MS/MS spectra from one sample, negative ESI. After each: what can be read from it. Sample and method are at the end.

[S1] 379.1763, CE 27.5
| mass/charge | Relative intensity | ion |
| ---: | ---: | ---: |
| 51.9235 | 1 |  |
| 69.0347 | 1 |  |
| 71.0502 | 2 |  |
| 94.0425 | 1 |  |
| 109.0656 | 2 |  |
| 115.9992 | 1 |  |
| 121.0659 | 2 |  |
| 135.0816 | 5 | C9H11O- |
| 137.0972 | 6 | C9H13O- |
| 149.0974 | 2 |  |
| 149.8988 | 1 |  |
| 173.0967 | 1 |  |
| 175.1128 | 4 | C12H15O- |
| 189.1288 | 6 | C13H17O- (C7H10O6 lost) |
| 191.1447 | 8 | C13H19O- (C7H8O6 lost) |
| 227.1448 | 1 |  |
| 229.1614 | 3 |  |
| 245.1913 | 19 | C17H25O- (C3H2O6 lost) |
| 246.1950 | 1 |  |
| 273.1864 | 2 |  |
| 286.0444 | 1 |  |
| 289.1811 | 4 | C18H25O3- (C2H2O4 lost) |
| 291.1969 | 71 | C18H27O3- (C2O4 lost) |
| 292.1998 | 7 |  |
| 317.1757 | 2 |  |
| 335.1870 | 7 | C19H27O5- (CO2 lost) |
| 361.1662 | 24 | C20H25O6- (H2O lost) |
| 362.1701 | 4 |  |
| 366.8912 | 1 |  |
| 379.1764 | 100 | C20H27O7- precursor |
Likely formula C20H28O7 ([M-H]-, ion C20H27O7-).

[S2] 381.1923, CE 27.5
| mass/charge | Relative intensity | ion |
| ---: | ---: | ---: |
| 58.0060 | 1 |  |
| 59.0139 | 4 | C2H3O2- |
| 61.9883 | 1 |  |
| 71.0139 | 12 | C3H3O2- |
| 71.0502 | 1 | C4H7O- |
| 73.0295 | 21 | C3H5O2- |
| 85.0296 | 2 | C4H5O2- |
| 97.0295 | 1 | C5H5O2- |
| 99.0453 | 2 | C5H7O2- |
| 101.0245 | 13 | C4H5O3- |
| 110.0009 | 1 |  |
| 119.0503 | 2 | C8H7O- |
| 121.0657 | 1 | C8H9O- |
| 124.0165 | 2 | C6H4O3-• |
| 125.0971 | 2 | C8H13O- |
| 135.0451 | 1 | C8H7O2- |
| 165.0922 | 2 | C10H13O2- |
| 165.9916 | 2 |  |
| 189.1283 | 4 | C13H17O- (C7H12O6 lost) |
| 205.1241 | 2 | C13H17O2- (C7H12O5 lost) |
| 217.1235 | 3 | C14H17O2- (C6H12O5 lost) |
| 219.1389 | 5 | C14H19O2- (C6H10O5 lost) |
| 259.1698 | 2 | C17H23O2- (C3H6O5 lost) |
| 273.1862 | 9 | C18H25O2- (C2H4O5 lost) |
| 275.2018 | 2 | C18H27O2- (C2H2O5 lost) |
| 284.0327 | 11 |  |
| 285.0370 | 1 |  |
| 291.1968 | 2 | C18H27O3- (C2H2O4 lost) |
| 293.2122 | 14 | C18H29O3- (C2O4 lost) |
| 294.2150 | 2 |  |
| 299.0568 | 4 |  |
| 301.0641 | 2 |  |
| 319.1923 | 4 | C19H27O4- (CH2O3 lost) |
| 337.2023 | 14 | C19H29O5- (CO2 lost) |
| 363.1808 | 5 | C20H27O6- (H2O lost) |
| 381.1920 | 100 | C20H29O7- precursor |
Likely formula C20H30O7 ([M-H]-, ion C20H29O7-).

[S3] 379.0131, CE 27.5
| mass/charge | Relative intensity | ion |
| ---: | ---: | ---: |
| 82.0057 | 2 |  |
| 110.0010 | 16 |  |
| 119.0505 | 2 |  |
| 137.9961 | 7 |  |
| 153.0190 | 2 |  |
| 164.0106 | 1 |  |
| 165.9909 | 15 |  |
| 181.0139 | 1 |  |
| 187.0403 | 1 |  |
| 200.0473 | 2 |  |
| 212.0483 | 2 |  |
| 214.0267 | 2 |  |
| 227.0352 | 1 |  |
| 267.0306 | 1 |  |
| 284.0328 | 62 | C15H8O6-• |
| 285.0364 | 5 |  |
| 299.0562 | 100 | C16H11O6- (SO3 lost) |
| 300.0595 | 9 |  |
| 379.0134 | 16 | C16H11O9S- precursor |
Likely formula C16H12O9S ([M-H]-, ion C16H11O9S-). Class: Flavonoids.
Structure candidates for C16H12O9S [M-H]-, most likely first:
  COc1cc(O)c2c(=O)cc(-c3ccccc3O)oc2c1OS(=O)(=O)O (in silico) 0.12
  COc1cc(O)c2c(=O)cc(-c3ccccc3OS(=O)(=O)O)oc2c1O (in silico) 0.03
  other 0.85

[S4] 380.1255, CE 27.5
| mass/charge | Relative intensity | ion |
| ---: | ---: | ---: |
| 58.0411 | 9 |  |
| 68.9983 | 6 | C3HO2- |
| 93.0347 | 15 | C6H5O- |
| 105.0344 | 2 | C7H5O- |
| 110.0013 | 3 |  |
| 121.0299 | 1 | C7H5O2- |
| 122.0614 | 4 | C7H8NO- |
| 138.0562 | 4 | C7H8NO2- |
| 145.0659 | 2 | C10H9O- |
| 164.0826 | 5 | C8H10N3O- |
| 165.9913 | 2 |  |
| 171.0453 | 30 | C11H7O2- |
| 173.0611 | 2 | C11H9O2- |
| 204.0784 | 2 | C10H10N3O2- (C10H8O3 lost) |
| 206.0585 | 1 |  |
| 237.0922 | 2 | C16H13O2- (C4H5N3O3 lost) |
| 241.0499 | 5 | C12H7N3O3-• |
| 247.0757 | 1 |  |
| 252.1036 | 1 | C16H14NO2- (C4H4N2O3 lost) |
| 265.0874 | 4 | C17H13O3- (C3H5N3O2 lost) |
| 266.1183 | 2 | C17H16NO2- (C3H2N2O3 lost) |
| 269.0462 | 2 | C15H9O5- (C5H9N3 lost) |
| 270.0530 | 6 | C13H8N3O4- (C7H10O lost) |
| 270.0784 | 2 | C15H12NO4- (C5H6N2O lost) |
| 274.0834 | 2 | C13H12N3O4- (C7H6O lost) |
| 291.0688 | 1 |  |
| 294.1189 | 2 |  |
| 301.0358 | 2 |  |
| 310.1102 | 2 |  |
| 320.0933 | 2 | C19H14NO4- (CH4N2O lost) |
| 336.1355 | 3 | C19H18N3O3- (CO2 lost) |
| 338.1037 | 22 | C19H16NO5- (CH2N2 lost) |
| 339.1075 | 3 |  |
| 352.1321 | 2 |  |
| 362.1139 | 4 | C20H16N3O4- (H2O lost) |
| 380.1253 | 100 | C20H18N3O5- precursor |
Likely formula C20H19N3O5 ([M-H]-, ion C20H18N3O5-).

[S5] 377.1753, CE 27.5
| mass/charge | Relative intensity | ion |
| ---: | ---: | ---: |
| 59.0141 | 1 |  |
| 74.0248 | 2 |  |
| 82.0299 | 2 |  |
| 84.0456 | 3 |  |
| 86.0248 | 19 | C3H4NO2- |
| 88.0408 | 1 |  |
| 109.0775 | 2 |  |
| 113.0978 | 2 |  |
| 127.0515 | 3 |  |
| 127.0880 | 11 | C6H11N2O- |
| 128.0356 | 100 | C5H6NO3- |
| 129.0391 | 2 |  |
| 153.0674 | 7 | C7H9N2O2- |
| 159.0846 | 2 |  |
| 161.1007 | 58 | C8H17OS- |
| 162.1044 | 3 |  |
| 171.0777 | 34 | C7H11N2O3- |
| 179.0466 | 2 |  |
| 189.1283 | 1 |  |
| 215.0669 | 3 |  |
| 217.1237 | 7 | C14H17O2- (C2H12N2O4S lost) |
| 248.1330 | 9 | C11H22NO3S- (C5H7NO3 lost) |
| 249.1357 | 1 |  |
| 259.1706 | 17 |  |
| 260.1746 | 2 |  |
| 333.1711 | 5 |  |
| 359.1643 | 2 |  |
Likely formula C16H30N2O6S ([M-H]-, ion C16H29N2O6S-).

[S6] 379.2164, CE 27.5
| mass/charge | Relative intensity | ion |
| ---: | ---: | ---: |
| 79.9575 | 2 |  |
| 96.9602 | 100 | HO4S- |
| 379.2164 | 36 | C18H35O6S- precursor |
Likely formula C18H36O6S ([M-H]-, ion C18H35O6S-).
Structure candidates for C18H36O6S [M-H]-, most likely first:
  10-sulfooxyoctadecanoic acid, CCCCCCCCC(CCCCCCCCC(=O)O)OS(=O)(=O)O 0.16
  9-sulfooxyoctadecanoic acid, CCCCCCCCCC(CCCCCCCC(=O)O)OS(=O)(=O)O 0.14
  CCCCCCC(CCCCCCCCCCC(=O)O)OS(=O)(=O)O (in silico) 0.07
  other 0.63

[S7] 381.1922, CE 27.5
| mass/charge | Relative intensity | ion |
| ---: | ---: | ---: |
| 57.0344 | 2 |  |
| 59.0139 | 9 | C2H3O2- |
| 61.9884 | 13 |  |
| 71.0139 | 5 | C3H3O2- |
| 71.0502 | 2 |  |
| 73.0294 | 2 |  |
| 85.0297 | 5 | C4H5O2- |
| 87.0452 | 8 | C4H7O2- |
| 89.0247 | 2 |  |
| 99.0453 | 2 |  |
| 101.0244 | 2 |  |
| 101.0609 | 39 | C5H9O2- |
| 115.0765 | 11 | C6H11O2- |
| 135.0452 | 3 | C8H7O2- |
| 135.0664 | 3 | C5H11O4- |
| 157.1024 | 2 |  |
| 158.0743 | 2 |  |
| 171.0818 | 6 | C12H11O- |
| 173.0973 | 12 | C12H13O- |
| 184.0896 | 4 |  |
| 185.0979 | 6 | C13H13O- (C7H16O6 lost) |
| 187.0762 | 3 | C12H11O2- (C8H18O5 lost) |
| 187.1129 | 4 | C13H15O- (C7H14O6 lost) |
| 199.1138 | 2 |  |
| 201.0925 | 7 | C13H13O2- (C7H16O5 lost) |
| 201.1285 | 2 |  |
| 203.1079 | 11 | C13H15O2- (C7H14O5 lost) |
| 217.1231 | 5 | C14H17O2- (C6H12O5 lost) |
| 257.1544 | 4 | C17H21O2- (C3H8O5 lost) |
| 259.1693 | 2 |  |
| 275.2001 | 4 |  |
| 279.1079 | 5 |  |
| 337.2023 | 68 | C19H29O5- (CO2 lost) |
| 338.2052 | 7 |  |
| 363.1817 | 2 |  |
| 381.1921 | 100 | C20H29O7- precursor |
Ion formula C20H29O7-; adduct and structure open.

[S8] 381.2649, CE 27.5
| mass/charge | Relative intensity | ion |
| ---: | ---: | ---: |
| 117.0344 | 1 |  |
| 138.0691 | 2 |  |
| 149.0605 | 1 |  |
| 151.0760 | 1 |  |
| 170.0588 | 3 |  |
| 233.1909 | 1 |  |
| 251.2020 | 3 |  |
| 255.0300 | 1 |  |
| 277.1810 | 81 | C17H25O3- (C5H12O2 lost) |
| 278.1843 | 9 |  |
| 279.1967 | 26 | C17H27O3- (C5H10O2 lost) |
| 280.2012 | 2 |  |
| 283.0250 | 2 |  |
| 295.1916 | 100 | C17H27O4- (C5H10O lost) |
| 296.1953 | 11 |  |
| 297.1529 | 1 |  |
| 312.1717 | 1 |  |
| 323.1691 | 1 |  |
| 363.2544 | 16 | C22H35O4- (H2O lost) |
| 364.2563 | 2 |  |
| 381.2652 | 6 | C22H37O5- precursor |
Likely formula C22H38O5 ([M-H]-, ion C22H37O5-).

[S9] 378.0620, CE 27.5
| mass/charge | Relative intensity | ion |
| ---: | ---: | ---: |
| 64.0193 | 3 |  |
| 65.0033 | 3 |  |
| 65.9985 | 33 | C3NO- |
| 69.0565 | 9 |  |
| 108.0094 | 4 |  |
| 110.0013 | 4 |  |
| 119.0016 | 8 |  |
| 132.0093 | 4 |  |
| 142.0297 | 3 |  |
| 146.0250 | 4 |  |
| 158.0247 | 6 |  |
| 162.0196 | 3 |  |
| 165.9910 | 5 |  |
| 174.0197 | 6 |  |
| 174.9910 | 11 |  |
| 175.9990 | 58 |  |
| 177.0023 | 3 |  |
| 186.0197 | 3 |  |
| 202.0149 | 10 |  |
| 203.9939 | 10 |  |
| 218.0103 | 7 |  |
| 230.0100 | 8 |  |
| 246.0044 | 27 |  |
| 267.0303 | 3 |  |
| 273.9996 | 100 |  |
| 275.0031 | 5 |  |
| 280.0616 | 19 | C16H10NO4- (C4H2O3 lost) |
| 284.0324 | 12 | C15H8O6-• |
| 294.0783 | 3 |  |
| 299.0199 | 12 |  |
| 299.0564 | 20 |  |
| 306.0777 | 4 | C18H12NO4- (C2O3 lost) |
| 322.0726 | 12 | C18H12NO5- (C2O2 lost) |
| 334.0720 | 10 | C19H12NO5- (CO2 lost) |
| 335.2010 | 3 |  |
| 378.0621 | 79 | C20H12NO7- precursor |
Tentative composition C20H12NO7-.

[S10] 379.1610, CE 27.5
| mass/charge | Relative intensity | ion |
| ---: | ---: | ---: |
| 55.0189 | 2 |  |
| 57.0345 | 2 |  |
| 59.0138 | 100 | C2H3O2- |
| 69.8988 | 4 |  |
| 71.0138 | 55 | C3H3O2- |
| 73.0294 | 29 | C3H5O2- |
| 83.0140 | 4 |  |
| 85.0295 | 18 | C4H5O2- |
| 87.0085 | 2 |  |
| 89.0245 | 74 | C3H5O3- |
| 95.0139 | 5 | C5H3O2- |
| 99.0089 | 99 | C4H3O3- |
| 100.0126 | 2 |  |
| 101.0245 | 26 | C4H5O3- |
| 110.0007 | 3 |  |
| 113.0246 | 40 | C5H5O3- |
| 119.0350 | 17 | C4H7O4- |
| 131.0352 | 12 | C5H7O4- |
| 137.9963 | 3 |  |
| 143.0352 | 4 |  |
| 149.0457 | 42 | C5H9O5- |
| 161.0458 | 21 | C6H9O5- |
| 165.9909 | 6 |  |
| 179.0564 | 8 | C6H11O6- |
| 181.0141 | 2 |  |
| 191.0562 | 44 | C7H11O6- (C9H16O4 lost) |
| 192.0600 | 2 |  |
| 207.2366 | 2 |  |
| 233.0662 | 7 | C9H13O7- (C7H14O3 lost) |
| 247.1183 | 3 |  |
| 284.0331 | 18 |  |
| 285.0356 | 2 |  |
| 299.0232 | 2 |  |
| 299.0559 | 36 |  |
| 300.0603 | 4 |  |
| 379.1614 | 42 | C16H27O10- precursor |
Ion formula C16H27O10-; adduct and structure open.

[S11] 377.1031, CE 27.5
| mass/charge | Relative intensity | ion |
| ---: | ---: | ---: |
| 67.0190 | 54 | C4H3O- |
| 68.9982 | 35 | C3HO2- |
| 83.0138 | 7 | C4H3O2- |
| 93.0346 | 11 | C6H5O- |
| 107.0503 | 16 | C7H7O- |
| 109.0297 | 11 | C6H5O2- |
| 117.0347 | 10 | C8H5O- |
| 123.0453 | 15 | C7H7O2- |
| 133.0298 | 14 | C8H5O2- |
| 135.0455 | 27 | C8H7O2- |
| 145.0662 | 38 | C10H9O- |
| 155.0500 | 9 | C11H7O- |
| 159.0452 | 15 | C10H7O2- |
| 161.0243 | 7 | C9H5O3- |
| 171.0453 | 30 | C11H7O2- |
| 172.0532 | 12 | C11H8O2-• |
| 173.0608 | 37 | C11H9O2- |
| 183.0460 | 12 | C12H7O2- (C10H10O4 lost) |
| 187.0407 | 11 | C11H7O3- (C11H10O3 lost) |
| 195.0295 | 7 | C9H7O5- (C13H10O lost) |
| 200.0476 | 14 | C12H8O3-• |
| 201.0555 | 14 | C12H9O3- (C10H8O3 lost) |
| 215.0715 | 100 | C13H11O3- (C9H6O3 lost) |
| 227.0358 | 11 | C13H7O4- (C9H10O2 lost) |
| 229.0505 | 7 | C13H9O4- (C9H8O2 lost) |
| 239.0344 | 11 |  |
| 243.0663 | 11 | C14H11O4- (C8H6O2 lost) |
| 267.0306 | 26 |  |
| 271.0612 | 20 | C15H11O5- (C7H6O lost) |
| 282.0540 | 21 | C16H10O5-• |
| 297.0397 | 10 |  |
| 297.0767 | 23 | C17H13O5- (C5H4O lost) |
| 307.0980 | 44 | C19H15O4- (C3H2O2 lost) |
| 331.0982 | 20 | C21H15O4- (CH2O2 lost) |
| 359.0936 | 15 | C22H15O5- (H2O lost) |
| 377.1015 | 37 | C22H17O6- precursor |
Ion formula C22H17O6-; adduct and structure open.

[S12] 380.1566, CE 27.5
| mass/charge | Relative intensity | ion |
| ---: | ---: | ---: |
| 59.0139 | 24 | C2H3O2- |
| 61.9882 | 3 |  |
| 69.0492 | 6 |  |
| 69.0534 | 5 |  |
| 71.0139 | 32 | C3H3O2- |
| 71.0503 | 6 | C4H7O- |
| 73.0410 | 1 |  |
| 80.0723 | 1 |  |
| 83.0132 | 2 |  |
| 85.0296 | 4 | C4H5O2- |
| 88.0405 | 4 | C3H6NO2- |
| 89.0246 | 10 | C3H5O3- |
| 95.0139 | 2 |  |
| 99.0453 | 2 | C5H7O2- |
| 101.0245 | 9 | C4H5O3- |
| 113.0248 | 4 | C5H5O3- |
| 116.0719 | 3 | C5H10NO2- |
| 119.0351 | 3 | C4H7O4- |
| 128.0713 | 2 |  |
| 146.0825 | 54 | C6H12NO3- |
| 147.0858 | 3 |  |
| 154.0622 | 2 |  |
| 217.0027 | 2 |  |
| 308.1363 | 4 | C12H22NO8- (C3H4O2 lost) |
| 380.1564 | 100 | C15H26NO10- precursor |
Ion formula C15H26NO10-; adduct and structure open.

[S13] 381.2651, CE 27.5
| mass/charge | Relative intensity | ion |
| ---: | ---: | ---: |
| 61.9883 | 1 |  |
| 71.0501 | 1 |  |
| 78.9588 | 1 |  |
| 138.0680 | 1 |  |
| 151.1131 | 1 |  |
| 152.9958 | 1 |  |
| 153.1285 | 3 |  |
| 163.1130 | 2 |  |
| 165.1286 | 4 | C11H17O- |
| 170.0584 | 2 |  |
| 179.1080 | 14 | C11H15O2- |
| 181.1236 | 35 | C11H17O2- |
| 182.1268 | 2 |  |
| 195.1026 | 2 |  |
| 197.1183 | 3 |  |
| 199.1341 | 100 | C11H19O3- (C11H18O2 lost) |
| 200.1376 | 7 |  |
| 215.1290 | 2 |  |
| 217.0034 | 1 |  |
| 363.2544 | 5 | C22H35O4- (H2O lost) |
| 381.2656 | 4 | C22H37O5- precursor |
Ion formula C22H37O5-; adduct and structure open.

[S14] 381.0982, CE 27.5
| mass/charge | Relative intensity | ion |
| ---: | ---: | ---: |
| 63.0239 | 1 |  |
| 65.0033 | 7 | C4HO- |
| 91.0191 | 3 |  |
| 92.9982 | 1 |  |
| 107.0140 | 1 |  |
| 117.0348 | 31 | C8H5O- |
| 118.0380 | 1 |  |
| 135.0090 | 12 |  |
| 136.9880 | 5 |  |
| 143.0505 | 2 |  |
| 159.0450 | 4 | C10H7O2- |
| 163.0039 | 29 |  |
| 164.0076 | 1 |  |
| 164.9831 | 9 |  |
| 167.0507 | 1 |  |
| 173.0613 | 1 |  |
| 182.0371 | 1 |  |
| 183.0453 | 12 | C12H7O2- (C9H10O5 lost) |
| 185.0247 | 4 |  |
| 187.0399 | 1 |  |
| 195.0445 | 1 |  |
| 211.0393 | 4 |  |
| 227.0348 | 11 | C13H7O4- (C8H10O3 lost) |
| 228.0390 | 1 |  |
| 239.0361 | 1 |  |
| 255.0301 | 32 |  |
| 256.0338 | 2 |  |
| 261.0806 | 1 |  |
| 269.0471 | 1 |  |
| 283.0250 | 83 |  |
| 284.0307 | 16 |  |
| 285.0365 | 1 |  |
| 309.0768 | 2 |  |
| 335.0934 | 3 | C20H15O5- (CH2O2 lost) |
| 363.0911 | 1 |  |
| 381.0981 | 100 | C21H17O7- precursor |
Likely formula C21H18O7 ([M-H]-, ion C21H17O7-).

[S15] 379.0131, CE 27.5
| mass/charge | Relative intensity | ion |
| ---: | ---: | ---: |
| 82.0062 | 2 |  |
| 110.0011 | 15 |  |
| 119.0503 | 3 |  |
| 137.9960 | 8 |  |
| 153.0196 | 2 |  |
| 165.9909 | 16 |  |
| 181.0147 | 2 |  |
| 200.0482 | 1 |  |
| 212.0481 | 2 |  |
| 214.0271 | 3 |  |
| 227.0351 | 1 |  |
| 240.0426 | 1 |  |
| 267.0303 | 1 |  |
| 284.0329 | 56 | C15H8O6-• |
| 285.0367 | 6 |  |
| 299.0562 | 100 | C16H11O6- (SO3 lost) |
| 300.0597 | 9 |  |
| 379.0128 | 18 | C16H11O9S- precursor |
Likely formula C16H12O9S ([M-H]-, ion C16H11O9S-).
Structure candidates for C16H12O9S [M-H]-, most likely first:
  COc1cc(O)c2c(=O)cc(-c3ccccc3O)oc2c1OS(=O)(=O)O (in silico) 0.12
  COc1cc(O)c2c(=O)cc(-c3ccccc3OS(=O)(=O)O)oc2c1O (in silico) 0.03
  other 0.85

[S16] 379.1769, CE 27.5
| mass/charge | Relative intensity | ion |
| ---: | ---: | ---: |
| 57.0346 | 2 | C3H5O- |
| 59.0139 | 3 | C2H3O2- |
| 66.0809 | 1 |  |
| 69.0346 | 4 | C4H5O- |
| 71.0502 | 1 |  |
| 73.0298 | 1 |  |
| 93.0346 | 1 |  |
| 96.9602 | 1 |  |
| 109.0293 | 1 |  |
| 117.0351 | 4 | C8H5O- |
| 119.0503 | 1 |  |
| 124.0169 | 3 |  |
| 137.0971 | 1 |  |
| 175.1125 | 1 | C12H15O- |
| 177.1288 | 2 | C12H17O- |
| 185.0246 | 1 |  |
| 191.1445 | 1 |  |
| 203.1451 | 1 |  |
| 215.0722 | 1 |  |
| 217.0506 | 1 |  |
| 231.1754 | 2 | C16H23O- (C4H4O6 lost) |
| 245.1912 | 2 | C17H25O- (C3H2O6 lost) |
| 247.2071 | 5 | C17H27O- (C3O6 lost) |
| 259.0614 | 1 |  |
| 273.1855 | 1 | C18H25O2- (C2H2O5 lost) |
| 291.1969 | 32 | C18H27O3- (C2O4 lost) |
| 292.2003 | 4 |  |
| 307.0984 | 1 |  |
| 317.1761 | 4 | C19H25O4- (CH2O3 lost) |
| 335.0934 | 3 |  |
| 335.1864 | 14 | C19H27O5- (CO2 lost) |
| 336.1897 | 2 |  |
| 351.0864 | 1 |  |
| 361.1661 | 7 | C20H25O6- (H2O lost) |
| 362.1732 | 1 |  |
| 379.1767 | 100 | C20H27O7- precursor |
Likely formula C20H28O7 ([M-H]-, ion C20H27O7-).

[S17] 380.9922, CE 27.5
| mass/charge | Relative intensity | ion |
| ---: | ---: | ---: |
| 95.0138 | 1 |  |
| 111.0088 | 9 | C5H3O3- |
| 123.0088 | 2 |  |
| 125.0243 | 1 |  |
| 133.0298 | 1 |  |
| 135.0451 | 3 |  |
| 136.9883 | 1 |  |
| 139.0039 | 11 |  |
| 164.9828 | 1 |  |
| 166.9990 | 5 |  |
| 177.0195 | 1 |  |
| 187.0398 | 1 |  |
| 201.0553 | 1 |  |
| 211.0399 | 1 |  |
| 215.0353 | 1 |  |
| 239.0353 | 1 |  |
| 255.0293 | 1 |  |
| 301.0354 | 100 | C15H9O7- (SO3 lost) |
| 302.0391 | 9 |  |
| 380.9930 | 5 | C15H9O10S- precursor |
Likely formula C15H10O10S ([M-H]-, ion C15H9O10S-).

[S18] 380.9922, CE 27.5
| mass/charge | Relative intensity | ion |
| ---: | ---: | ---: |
| 95.0138 | 1 |  |
| 111.0089 | 9 | C5H3O3- |
| 123.0090 | 3 |  |
| 125.0244 | 1 |  |
| 133.0295 | 1 |  |
| 135.0453 | 4 |  |
| 136.9882 | 1 |  |
| 139.0039 | 11 |  |
| 151.0040 | 2 |  |
| 164.9829 | 1 |  |
| 166.9986 | 6 |  |
| 177.0192 | 2 |  |
| 187.0404 | 1 |  |
| 201.0562 | 1 |  |
| 211.0403 | 1 |  |
| 215.0349 | 2 |  |
| 239.0352 | 1 |  |
| 255.0299 | 1 |  |
| 283.0252 | 1 |  |
| 301.0356 | 100 | C15H9O7- (SO3 lost) |
| 302.0388 | 9 |  |
| 337.2029 | 1 |  |
| 380.9923 | 5 | C15H9O10S- precursor |
Likely formula C15H10O10S ([M-H]-, ion C15H9O10S-).

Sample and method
Source given for the study: Scutellaria barbata
Mass spectrometer: Q Exactive
Project: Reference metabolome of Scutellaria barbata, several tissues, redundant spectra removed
